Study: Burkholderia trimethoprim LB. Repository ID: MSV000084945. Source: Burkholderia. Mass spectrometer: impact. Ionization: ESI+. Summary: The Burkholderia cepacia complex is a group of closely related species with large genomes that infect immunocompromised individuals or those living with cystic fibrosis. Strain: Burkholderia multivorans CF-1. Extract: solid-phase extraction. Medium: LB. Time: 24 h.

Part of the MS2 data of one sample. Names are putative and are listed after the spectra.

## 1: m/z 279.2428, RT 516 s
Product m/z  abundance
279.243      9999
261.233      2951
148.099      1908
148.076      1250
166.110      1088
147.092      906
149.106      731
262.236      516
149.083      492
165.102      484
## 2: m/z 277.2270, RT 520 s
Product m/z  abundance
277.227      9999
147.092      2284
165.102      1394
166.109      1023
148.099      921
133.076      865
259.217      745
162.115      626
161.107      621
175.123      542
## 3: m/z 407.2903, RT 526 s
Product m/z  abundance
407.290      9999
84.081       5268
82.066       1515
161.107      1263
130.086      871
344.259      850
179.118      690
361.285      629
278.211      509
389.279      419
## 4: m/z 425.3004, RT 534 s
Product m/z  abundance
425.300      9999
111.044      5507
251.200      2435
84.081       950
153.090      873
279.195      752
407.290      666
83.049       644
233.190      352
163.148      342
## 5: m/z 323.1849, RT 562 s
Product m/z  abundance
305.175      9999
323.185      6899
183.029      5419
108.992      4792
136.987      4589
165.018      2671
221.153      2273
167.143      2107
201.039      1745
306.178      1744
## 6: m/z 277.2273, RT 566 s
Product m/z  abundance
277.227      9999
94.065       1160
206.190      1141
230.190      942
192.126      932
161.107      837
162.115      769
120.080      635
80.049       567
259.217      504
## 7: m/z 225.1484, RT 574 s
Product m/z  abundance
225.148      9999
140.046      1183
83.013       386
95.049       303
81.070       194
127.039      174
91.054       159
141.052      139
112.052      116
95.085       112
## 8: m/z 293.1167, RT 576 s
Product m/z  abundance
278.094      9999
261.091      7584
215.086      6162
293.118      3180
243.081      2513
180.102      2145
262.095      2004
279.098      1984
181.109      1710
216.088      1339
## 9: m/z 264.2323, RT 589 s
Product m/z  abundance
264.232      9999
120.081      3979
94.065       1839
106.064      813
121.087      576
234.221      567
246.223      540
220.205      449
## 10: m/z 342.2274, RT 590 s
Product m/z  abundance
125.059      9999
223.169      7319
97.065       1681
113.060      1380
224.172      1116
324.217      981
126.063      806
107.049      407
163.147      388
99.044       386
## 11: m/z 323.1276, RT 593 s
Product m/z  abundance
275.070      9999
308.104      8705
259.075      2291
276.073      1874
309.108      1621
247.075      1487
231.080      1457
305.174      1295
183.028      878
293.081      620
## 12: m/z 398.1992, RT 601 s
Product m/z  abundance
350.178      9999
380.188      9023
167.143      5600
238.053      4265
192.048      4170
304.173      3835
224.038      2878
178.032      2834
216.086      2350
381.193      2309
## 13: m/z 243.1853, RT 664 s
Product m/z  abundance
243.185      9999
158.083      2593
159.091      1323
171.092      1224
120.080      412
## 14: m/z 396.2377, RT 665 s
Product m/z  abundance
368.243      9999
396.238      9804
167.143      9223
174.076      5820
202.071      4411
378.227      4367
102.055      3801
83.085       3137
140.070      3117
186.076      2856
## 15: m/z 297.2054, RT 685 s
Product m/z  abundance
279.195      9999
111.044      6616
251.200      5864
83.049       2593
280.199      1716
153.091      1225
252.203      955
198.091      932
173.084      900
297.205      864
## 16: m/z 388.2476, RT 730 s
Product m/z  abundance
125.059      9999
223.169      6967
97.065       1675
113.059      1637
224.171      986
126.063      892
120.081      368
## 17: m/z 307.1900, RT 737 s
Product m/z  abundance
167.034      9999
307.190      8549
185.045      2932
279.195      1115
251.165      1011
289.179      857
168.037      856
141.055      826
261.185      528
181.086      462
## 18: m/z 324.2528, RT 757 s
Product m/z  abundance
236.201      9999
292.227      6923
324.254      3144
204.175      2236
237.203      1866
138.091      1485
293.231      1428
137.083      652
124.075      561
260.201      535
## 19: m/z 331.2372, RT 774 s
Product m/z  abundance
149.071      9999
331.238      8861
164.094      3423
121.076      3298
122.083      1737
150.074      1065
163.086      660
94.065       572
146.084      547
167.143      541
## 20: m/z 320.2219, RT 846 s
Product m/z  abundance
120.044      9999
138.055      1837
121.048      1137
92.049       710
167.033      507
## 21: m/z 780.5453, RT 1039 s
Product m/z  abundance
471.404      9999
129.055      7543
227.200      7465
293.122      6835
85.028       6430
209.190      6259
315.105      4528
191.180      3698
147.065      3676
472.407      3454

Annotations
1 (279.2428): Likely formula C17H30N2O ([M+H]+, ion C17H31N2O+). Confidence 0.73.
Assigned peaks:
- 279.243 C17H31N2O+ precursor
- 261.233 C17H29N2+ (H2O lost)
- 166.110 C9H14N2O+•
- 165.102 C9H13N2O+
- 149.083 C9H11NO+•
- 148.099 C9H12N2+•
- 148.076 C9H10NO+
- 147.092 C9H11N2+
2 (277.2270): Composition C17H29N2O+; not identified further.
Assigned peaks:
- 277.227 C17H29N2O+ precursor
- 259.217 C17H27N2+ (H2O lost)
- 175.123 C11H15N2+
- 166.109 C9H14N2O+•
- 165.102 C9H13N2O+
- 162.115 C10H14N2+•
- 161.107 C10H13N2+
- 148.099 C9H12N2+•
- 147.092 C9H11N2+
- 133.076 C8H9N2+
3 (407.2903): Likely formula C23H38N2O4 ([M+H]+, ion C23H39N2O4+).
Assigned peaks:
- 407.290 C23H39N2O4+ precursor
- 389.279 C23H37N2O3+ (H2O lost)
- 361.285 C22H37N2O2+ (CH2O2 lost)
- 344.259 C22H34NO2+ (CH5NO2 lost)
- 278.211 C17H28NO2+
- 179.118 C10H15N2O+
- 161.107 C10H13N2+
- 130.086 C6H12NO2+
- 84.081 C5H10N+
- 82.066 C5H8N+
4 (425.3004): Tentative composition C23H41N2O5+. Confidence 0.66.
Assigned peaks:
- 425.300 C23H41N2O5+ precursor
- 407.290 C23H39N2O4+ (H2O lost)
- 279.195 C17H27O3+
- 251.200 C16H27O2+
- 233.190 C16H25O+
- 163.148 C12H19+
- 153.090 C9H13O2+
- 111.044 C6H7O2+
- 84.081 C5H10N+
- 83.049 C5H7O+
5 (323.1849): Composition C18H27O5+; not identified further.
Assigned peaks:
- 323.185 C18H27O5+ precursor
- 305.175 C18H25O4+ (H2O lost)
- 221.153 C14H21O2+
- 183.029 C8H7O5+
- 167.143 C11H19O+
- 165.018 C8H5O4+
6 (277.2273): Tentative composition C17H29N2O+. Confidence 0.82.
Assigned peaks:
- 277.227 C17H29N2O+ precursor
- 259.217 C17H27N2+ (H2O lost)
- 230.190 C16H24N+ (CH5NO lost)
- 206.190 C14H24N+ (C3H5NO lost)
- 192.126 C11H16N2O+•
- 162.115 C10H14N2+•
- 161.107 C10H13N2+
- 120.080 C8H10N+
- 94.065 C6H8N+
- 80.049 C5H6N+
7 (225.1484): Likely formula C13H20O3 ([M+H]+, ion C13H21O3+). Likely class: Pyrans. Confidence 0.97.
Assigned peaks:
- 225.148 C13H21O3+ precursor
- 140.046 C7H8O3+•
- 127.039 C6H7O3+ (C7H14 lost)
- 95.085 C7H11+
- 95.049 C6H7O+
- 91.054 C7H7+
- 83.013 C4H3O2+
- 81.070 C6H9+
Candidates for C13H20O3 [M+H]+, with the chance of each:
- Violapyrone I, CCCCCCCc1cc(O)c(C)c(=O)o1, p=0.12
- Violapyrone B, Cc1c(O)cc(CCCCC(C)C)oc1=O, p=0.08
- none of these, p=0.80
8 (293.1167): Likely formula C19H16O3 ([M+H]+, ion C19H17O3+). Likely class: Benzene and substituted derivatives. Confidence 0.98.
Assigned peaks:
- 293.118 C19H17O3+ precursor
- 278.094 C18H14O3+•
- 261.091 C18H13O2+ (CH4O lost)
- 243.081 C18H11O+ (CH6O2 lost)
- 215.086 C17H11+ (C2H6O3 lost)
9 (264.2323): Tentative composition C17H30NO+.
Assigned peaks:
- 264.232 C17H30NO+ precursor
- 234.221 C16H28N+ (CH2O lost)
- 220.205 C15H26N+ (C2H4O lost)
- 120.081 C8H10N+
- 106.064 C7H8N+
- 94.065 C6H8N+
10 (342.2274): Composition C18H32NO5+; not identified further. Confidence 0.95.
Assigned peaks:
- 324.217 C18H30NO4+ (H2O lost)
- 223.169 C14H23O2+
- 125.059 C7H9O2+
- 113.060 C6H9O2+
- 107.049 C7H7O+
- 97.065 C6H9O+
11 (323.1276): Likely formula C20H18O4 ([M+H]+, ion C20H19O4+). Likely class: Benzene and substituted derivatives. Confidence 0.99.
Assigned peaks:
- 308.104 C19H16O4+•
- 293.081 C18H13O4+ (C2H6 lost)
- 275.070 C18H11O3+ (C2H8O lost)
- 259.075 C18H11O2+ (C2H8O2 lost)
- 247.075 C17H11O2+ (C3H8O2 lost)
- 231.080 C17H11O+ (C3H8O3 lost)
Candidates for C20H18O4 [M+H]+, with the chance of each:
- 4''-Deoxyterphenyllin, COc1cc(-c2ccccc2)c(OC)c(O)c1-c1ccc(O)cc1, p=0.09
- 2,5-dimethoxy-3,6-diphenylbenzene-1,4-diol, COc1c(O)c(-c2ccccc2)c(OC)c(O)c1-c1ccccc1, p=0.09
- 4,6-dimethoxy-2,5-diphenylbenzene-1,3-diol, COc1c(O)c(-c2ccccc2)c(O)c(OC)c1-c1ccccc1, p=0.07
- 3-(4-hydroxyphenyl)-2,5-dimethoxy-6-phenylphenol, COc1cc(-c2ccc(O)cc2)c(OC)c(O)c1-c1ccccc1, p=0.06
- none of these, p=0.69
12 (398.1992): Composition C20H32NO5S+; not identified further.
Assigned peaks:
- 380.188 C20H30NO4S+ (H2O lost)
- 350.178 C19H28NO3S+ (CH4O2 lost)
- 304.173 C18H26NOS+ (C2H6O4 lost)
- 238.053 C11H12NO3S+
- 224.038 C10H10NO3S+
- 216.086 C9H14NO5+
- 192.048 C10H10NOS+
- 178.032 C9H8NOS+
- 167.143 C11H19O+
13 (243.1853): Likely formula C16H22N2 ([M+H]+, ion C16H23N2+). Likely class: Quinolines and derivatives.
Assigned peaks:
- 243.185 C16H23N2+ precursor
- 171.092 C11H11N2+ (C5H12 lost)
- 158.083 C10H10N2+•
- 120.080 C8H10N+
Candidates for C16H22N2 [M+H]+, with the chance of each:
- 2-heptylquinolin-4-amine, CCCCCCCc1cc(N)c2ccccc2n1, p=0.42
- 2-heptyl-4-methylquinazoline, CCCCCCCc1nc(C)c2ccccc2n1, p=0.07
- 2-butyl-3-propylquinolin-4-amine, CCCCc1nc2ccccc2c(N)c1CCC, p=0.05
- 2-heptyl-4-methylidene-1H-1,6-naphthyridine, C=C1C=C(CCCCCCC)Nc2ccncc21, p=0.04
- none of these, p=0.42
14 (396.2377): Composition C21H34NO6+; not identified further. Confidence 0.93.
Assigned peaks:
- 396.238 C21H34NO6+ precursor
- 378.227 C21H32NO5+ (H2O lost)
- 368.243 C20H34NO5+ (CO lost)
- 202.071 C8H12NO5+
- 186.076 C8H12NO4+
- 174.076 C7H12NO4+
- 167.143 C11H19O+
- 140.070 C7H10NO2+
- 102.055 C4H8NO2+
- 83.085 C6H11+
15 (297.2054): Likely formula C17H28O4 ([M+H]+, ion C17H29O4+). Confidence 0.93.
Assigned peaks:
- 297.205 C17H29O4+ precursor
- 279.195 C17H27O3+ (H2O lost)
- 251.200 C16H27O2+ (CH2O2 lost)
- 153.091 C9H13O2+
- 111.044 C6H7O2+
- 83.049 C5H7O+
16 (388.2476): Tentative composition C23H34NO4+.
Assigned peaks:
- 223.169 C14H23O2+
- 125.059 C7H9O2+
- 113.059 C6H9O2+
- 97.065 C6H9O+
17 (307.1900): Composition C18H27O4+; not identified further.
Assigned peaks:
- 307.190 C18H27O4+ precursor
- 289.179 C18H25O3+ (H2O lost)
- 279.195 C17H27O3+ (CO lost)
- 261.185 C17H25O2+ (CH2O2 lost)
- 251.165 C15H23O3+ (C3H4O lost)
- 181.086 C10H13O3+
- 167.034 C8H7O4+
- 141.055 C7H9O3+
18 (324.2528): Tentative composition C19H34NO3+. Confidence 0.87.
Assigned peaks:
- 324.254 C19H34NO3+ precursor
- 292.227 C18H30NO2+ (CH4O lost)
- 260.201 C17H26NO+ (C2H8O2 lost)
- 236.201 C15H26NO+ (C4H8O2 lost)
- 204.175 C14H22N+
- 138.091 C8H12NO+
- 124.075 C7H10NO+
19 (331.2372): Tentative composition C20H31N2O2+. Confidence 0.82.
Assigned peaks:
- 331.238 C20H31N2O2+ precursor
- 167.143 C11H19O+
- 164.094 C9H12N2O+•
- 163.086 C9H11N2O+
- 149.071 C8H9N2O+
- 122.083 C7H10N2+•
- 121.076 C7H9N2+
- 94.065 C6H8N+
20 (320.2219): Likely formula C19H29NO3 ([M+H]+, ion C19H30NO3+). Likely class: Benzene and substituted derivatives.
Assigned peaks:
- 138.055 C7H8NO2+
- 120.044 C7H6NO+
- 92.049 C6H6N+
Candidates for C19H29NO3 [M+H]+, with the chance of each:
- 2-(dodecanoylamino)benzoic acid, CCCCCCCCCCCC(=O)Nc1ccccc1C(=O)O, p=0.44
- none of these, p=0.56
21 (780.5453): Likely formula C40H74O13 ([M+NH4]+, ion C40H78NO13+). Confidence 0.96.
Assigned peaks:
- 471.404 C28H55O5+
- 293.122 C12H21O8+
- 227.200 C14H27O2+
- 209.190 C14H25O+
- 191.180 C14H23+
- 147.065 C6H11O4+
- 129.055 C6H9O3+
- 85.028 C4H5O2+
Candidates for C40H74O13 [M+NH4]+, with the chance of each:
- CCCCCCCCCCCC(CC(=O)O)OC(=O)CC(CCCCCCCCCCC)OC1OC(C)C(O)C(O)C1OC1OC(C)C(O)C(O)C1O, p=0.43
- none of these, p=0.57
